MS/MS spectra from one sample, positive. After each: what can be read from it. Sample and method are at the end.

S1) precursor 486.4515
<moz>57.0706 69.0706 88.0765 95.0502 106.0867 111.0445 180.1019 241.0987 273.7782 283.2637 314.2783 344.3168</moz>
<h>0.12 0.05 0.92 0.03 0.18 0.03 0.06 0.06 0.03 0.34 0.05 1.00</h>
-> Best ion formula, uncertain: C29H60NO4+. tR 835 s.
Peaks: 57.0706 = C4H9+; 69.0706 = C5H9+; 88.0765 = C4H10NO+; 106.0867 = C4H12NO2+; 283.2637 = C18H35O2+; 344.3168 = C20H42NO3+

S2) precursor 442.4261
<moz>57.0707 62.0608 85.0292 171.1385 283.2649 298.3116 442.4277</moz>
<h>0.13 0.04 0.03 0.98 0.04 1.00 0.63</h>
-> Ion formula C27H56NO3+; adduct and structure open. Likely class: Fatty Acyls. tR 835 s.
Peaks: 57.0707 = C4H9+; 62.0608 = C2H8NO+; 171.1385 = C10H19O2+; 283.2649 = C18H35O2+; 298.3116 = C19H40NO+; 442.4277 = C27H56NO3+ (precursor)

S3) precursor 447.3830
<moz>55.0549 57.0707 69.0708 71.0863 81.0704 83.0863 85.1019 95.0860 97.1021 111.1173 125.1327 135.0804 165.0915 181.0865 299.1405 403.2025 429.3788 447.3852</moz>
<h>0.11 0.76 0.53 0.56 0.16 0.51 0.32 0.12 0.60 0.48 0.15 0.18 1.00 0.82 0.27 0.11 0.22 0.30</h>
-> Best ion formula, uncertain: C29H51O3+. This ion alone may not settle the call. tR 836 s.
Peaks: 55.0549 = C4H7+; 57.0707 = C4H9+; 69.0708 = C5H9+; 71.0863 = C5H11+; 81.0704 = C6H9+; 83.0863 = C6H11+; 85.1019 = C6H13+; 95.0860 = C7H11+; 97.1021 = C7H13+; 111.1173 = C8H15+; 125.1327 = C9H17+; 135.0804 = C9H11O+; 165.0915 = C10H13O2+; 181.0865 = C10H13O3+; 447.3852 = C29H51O3+ (precursor)

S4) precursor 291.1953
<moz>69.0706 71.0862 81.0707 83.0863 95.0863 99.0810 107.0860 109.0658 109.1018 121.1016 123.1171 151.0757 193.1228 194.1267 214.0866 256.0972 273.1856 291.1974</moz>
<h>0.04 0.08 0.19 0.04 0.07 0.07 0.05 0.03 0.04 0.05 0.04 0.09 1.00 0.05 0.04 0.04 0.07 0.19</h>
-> Ion formula C18H27O3+; adduct and structure open. tR 836 s.
Peaks: 69.0706 = C5H9+; 71.0862 = C5H11+; 81.0707 = C6H9+; 95.0863 = C7H11+; 99.0810 = C6H11O+; 107.0860 = C8H11+; 109.1018 = C8H13+; 121.1016 = C9H13+; 123.1171 = C9H15+; 151.0757 = C9H11O2+; 193.1228 = C12H17O2+ (loss of C6H10O); 273.1856 = C18H25O2+ (loss of H2O); 291.1974 = C18H27O3+ (precursor)

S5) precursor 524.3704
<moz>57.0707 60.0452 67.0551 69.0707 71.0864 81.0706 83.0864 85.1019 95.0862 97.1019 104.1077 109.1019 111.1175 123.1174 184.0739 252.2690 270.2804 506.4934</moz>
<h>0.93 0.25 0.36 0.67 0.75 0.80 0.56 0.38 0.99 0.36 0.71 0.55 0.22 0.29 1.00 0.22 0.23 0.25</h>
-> Fragments are those of a lysophosphatidylcholine. Mass fits LPC 18:0, C26H54NO7P, as [M+H]+. tR 837 s.
Peaks: 57.0707 = C4H9+; 60.0452 = C2H6NO+; 67.0551 = C5H7+; 69.0707 = C5H9+; 71.0864 = C5H11+; 81.0706 = C6H9+; 83.0864 = C6H11+; 85.1019 = C6H13+; 95.0862 = C7H11+; 97.1019 = C7H13+; 104.1077 = C5H14NO+; 109.1019 = C8H13+; 111.1175 = C8H15+; 123.1174 = C9H15+; 184.0739 = C5H15NO4P+; 252.2690 = C17H34N+; 270.2804 = C17H36NO+

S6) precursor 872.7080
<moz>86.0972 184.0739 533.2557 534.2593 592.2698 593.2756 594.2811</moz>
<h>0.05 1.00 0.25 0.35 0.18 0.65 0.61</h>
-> Level 3: PC 42:1 | C50H98NO8P | [M+H]+. Sum composition; the individual chains are not resolved. tR 838 s.
Peaks: 86.0972 = C5H12N+; 184.0739 = C5H15NO4P+

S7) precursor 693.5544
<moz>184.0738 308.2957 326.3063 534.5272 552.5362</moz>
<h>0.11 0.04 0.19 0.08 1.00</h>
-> Ion formula C37H78N2O7P+; adduct and structure open. Likely class: Organic phosphoric acids and derivatives. tR 838 s.
Peaks: 184.0738 = C5H15NO4P+; 326.3063 = C20H40NO2+; 534.5272 = C35H68NO2+; 552.5362 = C35H70NO3+

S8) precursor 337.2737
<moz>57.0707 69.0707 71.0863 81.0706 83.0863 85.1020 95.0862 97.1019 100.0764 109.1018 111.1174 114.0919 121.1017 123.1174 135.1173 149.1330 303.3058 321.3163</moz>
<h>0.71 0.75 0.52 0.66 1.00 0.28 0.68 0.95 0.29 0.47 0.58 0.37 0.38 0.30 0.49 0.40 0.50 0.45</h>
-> Ion formula C21H37O3+; adduct and structure open. tR 838 s.
Peaks: 57.0707 = C4H9+; 69.0707 = C5H9+; 71.0863 = C5H11+; 81.0706 = C6H9+; 83.0863 = C6H11+; 85.1020 = C6H13+; 95.0862 = C7H11+; 97.1019 = C7H13+; 109.1018 = C8H13+; 111.1174 = C8H15+; 121.1017 = C9H13+; 123.1174 = C9H15+; 135.1173 = C10H15+; 149.1330 = C11H17+

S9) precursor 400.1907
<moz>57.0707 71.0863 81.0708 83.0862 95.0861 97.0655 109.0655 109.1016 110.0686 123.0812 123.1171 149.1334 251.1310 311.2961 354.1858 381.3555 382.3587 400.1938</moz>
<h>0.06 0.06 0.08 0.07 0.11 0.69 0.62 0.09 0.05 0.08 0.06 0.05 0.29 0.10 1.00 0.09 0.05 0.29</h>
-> Formula only (level 4): ion C26H26NO3+; adduct uncertain. tR 838 s.
Peaks: 57.0707 = C4H9+; 71.0863 = C5H11+; 81.0708 = C6H9+; 83.0862 = C6H11+; 95.0861 = C7H11+; 97.0655 = C6H9O+; 109.0655 = C7H9O+; 109.1016 = C8H13+; 123.0812 = C8H11O+; 123.1171 = C9H15+; 149.1334 = C11H17+; 251.1310 = C17H17NO+•; 354.1858 = C25H24NO+ (loss of CH2O2); 400.1938 = C26H26NO3+ (precursor)

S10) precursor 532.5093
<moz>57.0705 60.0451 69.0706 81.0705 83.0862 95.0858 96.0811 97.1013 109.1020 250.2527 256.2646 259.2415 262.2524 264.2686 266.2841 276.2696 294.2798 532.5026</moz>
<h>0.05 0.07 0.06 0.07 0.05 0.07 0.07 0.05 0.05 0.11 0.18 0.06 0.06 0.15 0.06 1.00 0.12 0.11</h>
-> Ion formula C35H66NO2+; adduct and structure open. tR 839 s.
Peaks: 57.0705 = C4H9+; 60.0451 = C2H6NO+; 69.0706 = C5H9+; 81.0705 = C6H9+; 83.0862 = C6H11+; 95.0858 = C7H11+; 96.0811 = C6H10N+; 97.1013 = C7H13+; 109.1020 = C8H13+; 256.2646 = C16H34NO+; 276.2696 = C19H34N+; 294.2798 = C19H36NO+

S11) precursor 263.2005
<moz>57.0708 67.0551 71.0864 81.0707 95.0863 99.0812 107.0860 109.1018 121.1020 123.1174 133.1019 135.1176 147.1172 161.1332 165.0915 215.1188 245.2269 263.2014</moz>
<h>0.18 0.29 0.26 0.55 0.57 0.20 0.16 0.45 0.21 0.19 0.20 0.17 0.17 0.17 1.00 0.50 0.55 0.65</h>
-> Ion formula C17H27O2+; adduct and structure open. tR 839 s.
Peaks: 57.0708 = C4H9+; 67.0551 = C5H7+; 71.0864 = C5H11+; 81.0707 = C6H9+; 95.0863 = C7H11+; 99.0812 = C6H11O+; 107.0860 = C8H11+; 109.1018 = C8H13+; 121.1020 = C9H13+; 123.1174 = C9H15+; 133.1019 = C10H13+; 135.1176 = C10H15+; 147.1172 = C11H15+; 161.1332 = C12H17+; 165.0915 = C10H13O2+ (loss of C7H14); 263.2014 = C17H27O2+ (precursor)

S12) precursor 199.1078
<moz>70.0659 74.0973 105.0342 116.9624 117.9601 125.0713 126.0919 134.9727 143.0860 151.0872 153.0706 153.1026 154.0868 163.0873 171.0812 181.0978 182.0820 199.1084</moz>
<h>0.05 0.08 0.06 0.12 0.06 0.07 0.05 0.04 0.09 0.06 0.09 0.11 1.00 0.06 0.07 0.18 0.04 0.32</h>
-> Likely formula C9H14N2O3 ([M+H]+, ion C9H15N2O3+). tR 839 s.
Peaks: 70.0659 = C4H8N+; 74.0973 = C4H12N+; 105.0342 = C7H5O+ (loss of C2H10N2O2); 125.0713 = C6H9N2O+ (loss of C3H6O2); 126.0919 = C7H12NO+ (loss of C2H3NO2); 151.0872 = C8H11N2O+ (loss of CH4O2); 153.1026 = C8H13N2O+ (loss of CH2O2); 154.0868 = C8H12NO2+ (loss of CH3NO); 163.0873 = C9H11N2O+ (loss of 2 H2O); 181.0978 = C9H13N2O2+ (loss of H2O); 199.1084 = C9H15N2O3+ (precursor)

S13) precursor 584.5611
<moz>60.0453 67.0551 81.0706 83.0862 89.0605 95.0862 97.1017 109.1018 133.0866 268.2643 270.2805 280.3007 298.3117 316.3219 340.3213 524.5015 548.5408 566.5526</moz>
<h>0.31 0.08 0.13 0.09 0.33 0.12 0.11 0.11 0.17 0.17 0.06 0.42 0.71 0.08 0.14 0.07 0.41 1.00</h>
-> Likely formula C36H73NO4 ([M+H]+, ion C36H74NO4+). Likely class: Sphingolipids. tR 839 s.
Peaks: 60.0453 = C2H6NO+; 67.0551 = C5H7+; 81.0706 = C6H9+; 83.0862 = C6H11+; 95.0862 = C7H11+; 97.1017 = C7H13+; 109.1018 = C8H13+; 268.2643 = C17H34NO+; 270.2805 = C17H36NO+; 280.3007 = C19H38N+; 298.3117 = C19H40NO+; 316.3219 = C19H42NO2+; 340.3213 = C21H42NO2+; 548.5408 = C36H70NO2+ (loss of 2 H2O); 566.5526 = C36H72NO3+ (loss of H2O)

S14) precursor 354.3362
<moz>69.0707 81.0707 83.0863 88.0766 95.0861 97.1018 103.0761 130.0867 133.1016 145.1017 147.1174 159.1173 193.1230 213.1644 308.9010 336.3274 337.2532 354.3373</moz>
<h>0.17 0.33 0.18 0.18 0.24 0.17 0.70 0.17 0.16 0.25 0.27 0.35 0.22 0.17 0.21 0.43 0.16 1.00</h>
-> Best ion formula, uncertain: C22H44NO2+. tR 840 s.
Peaks: 69.0707 = C5H9+; 81.0707 = C6H9+; 83.0863 = C6H11+; 88.0766 = C4H10NO+; 95.0861 = C7H11+; 97.1018 = C7H13+; 103.0761 = C5H11O2+; 130.0867 = C6H12NO2+; 133.1016 = C10H13+; 145.1017 = C11H13+; 147.1174 = C11H15+; 159.1173 = C12H15+; 336.3274 = C22H42NO+ (loss of H2O); 354.3373 = C22H44NO2+ (precursor)

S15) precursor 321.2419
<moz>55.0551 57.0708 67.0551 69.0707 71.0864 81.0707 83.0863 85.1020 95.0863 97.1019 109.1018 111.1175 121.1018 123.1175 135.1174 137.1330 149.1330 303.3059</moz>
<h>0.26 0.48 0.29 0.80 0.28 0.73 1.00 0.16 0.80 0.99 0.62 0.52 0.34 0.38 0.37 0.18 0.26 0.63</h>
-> Ion formula C20H33O3+; adduct and structure open. tR 840 s.
Peaks: 55.0551 = C4H7+; 57.0708 = C4H9+; 67.0551 = C5H7+; 69.0707 = C5H9+; 71.0864 = C5H11+; 81.0707 = C6H9+; 83.0863 = C6H11+; 85.1020 = C6H13+; 95.0863 = C7H11+; 97.1019 = C7H13+; 109.1018 = C8H13+; 111.1175 = C8H15+; 121.1018 = C9H13+; 123.1175 = C9H15+; 135.1174 = C10H15+; 137.1330 = C10H17+; 149.1330 = C11H17+

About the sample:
Source given for the study: cereal vinegar sediment (food)
Instrument: Q Exactive HF-X
Study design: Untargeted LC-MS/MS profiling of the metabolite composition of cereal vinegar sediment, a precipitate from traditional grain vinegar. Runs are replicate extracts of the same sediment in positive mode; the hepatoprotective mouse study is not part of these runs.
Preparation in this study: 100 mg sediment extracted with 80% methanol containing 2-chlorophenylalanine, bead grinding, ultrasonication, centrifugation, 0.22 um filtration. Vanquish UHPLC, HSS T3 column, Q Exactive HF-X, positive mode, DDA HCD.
Material: cereal vinegar sediment
Method: positive mode, HSS T3, Q Exactive HF-X
Extract: 80% methanol
Dataset: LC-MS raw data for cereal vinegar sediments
